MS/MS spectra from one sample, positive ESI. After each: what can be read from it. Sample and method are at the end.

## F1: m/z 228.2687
[228.269, 100] C15H34N+ precursor
[144.175, 75] C9H22N+ loss of C6H12
[163.940, 14]
[181.951, 7]
[186.956, 6]
[128.951, 6]
[146.961, 3]
[105.935, 3]
Assignment: Composition C15H34N+; not identified further. Likely class: Organonitrogen compounds. RT = 313 s

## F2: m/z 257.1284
[239.118, 100] C15H15N2O+ loss of H2O
[197.107, 22] C13H13N2+ loss of C2H4O2
[257.128, 20] C15H17N2O2+ precursor
[142.065, 6] C10H8N+ loss of C5H9NO2
Assignment: Composition C15H17N2O2+; not identified further. RT = 313 s

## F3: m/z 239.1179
[239.118, 100] C15H15N2O+ precursor
[197.107, 39] C13H13N2+ loss of C2H2O
[142.065, 11] C10H8N+ loss of C5H7NO
[194.097, 8] C14H12N+ loss of CH3NO
[211.123, 5] C14H15N2+ loss of CO
[196.114, 4]
[182.084, 4] C12H10N2+•
[222.091, 4] C15H12NO+ loss of NH3
[181.089, 3]
[184.112, 3] C13H14N+ loss of C2HNO
[224.094, 2]
[144.044, 2] C9H6NO+ loss of C6H9N
[196.099, 2]
[180.080, 2] C13H10N+ loss of C2H5NO
[130.065, 2] C9H8N+ loss of C6H7NO
[168.081, 2] C12H10N+ loss of C3H5NO
Assignment: Composition C15H15N2O+; not identified further. RT = 313 s

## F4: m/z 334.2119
[188.071, 100] C11H10NO2+ loss of C7H18N2O
[205.097, 91] C11H13N2O2+ loss of C7H15NO
[289.155, 37] C16H21N2O3+ loss of C2H7N
[159.092, 26] C10H11N2+ loss of C8H17NO3
[243.149, 17] C15H19N2O+ loss of C3H9NO2
[146.060, 8] C9H8NO+ loss of C9H20N2O2
[130.066, 6] C9H8N+
Assignment: Ion C18H28N3O3+, likely [M+NH4]+ of C18H24N2O3; structure open. RT = 314 s.
Structure candidates for C18H24N2O3 [M+NH4]+, most likely first: Trp-C7:0, CCCCCCC(=O)NC(Cc1c[nH]c2ccccc12)C(=O)O (in silico), p=15% | other, p=85%

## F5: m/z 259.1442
[175.087, 100] C10H11N2O+ loss of C5H8O
[142.086, 60] C7H12NO2+ loss of C8H7N
[118.065, 37] C8H8N+ loss of C7H11NO2
[157.076, 36] C10H9N2+ loss of C5H10O2
[114.092, 31] C6H12NO+ loss of C9H7NO
[158.060, 30] C10H8NO+ loss of C5H11NO
[85.065, 29] C5H9O+ loss of C10H10N2O
[130.065, 17] C9H8N+ loss of C6H11NO2
[259.144, 11] C15H19N2O2+ precursor
[241.134, 5] C15H17N2O+ loss of H2O
Assignment: Composition C15H19N2O2+; not identified further. Likely class: Indoles and derivatives. RT = 316 s

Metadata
Species: Pseudomonas sp.
Mass spectrometer: Q-Exactive
Strain: SVMP4
Project: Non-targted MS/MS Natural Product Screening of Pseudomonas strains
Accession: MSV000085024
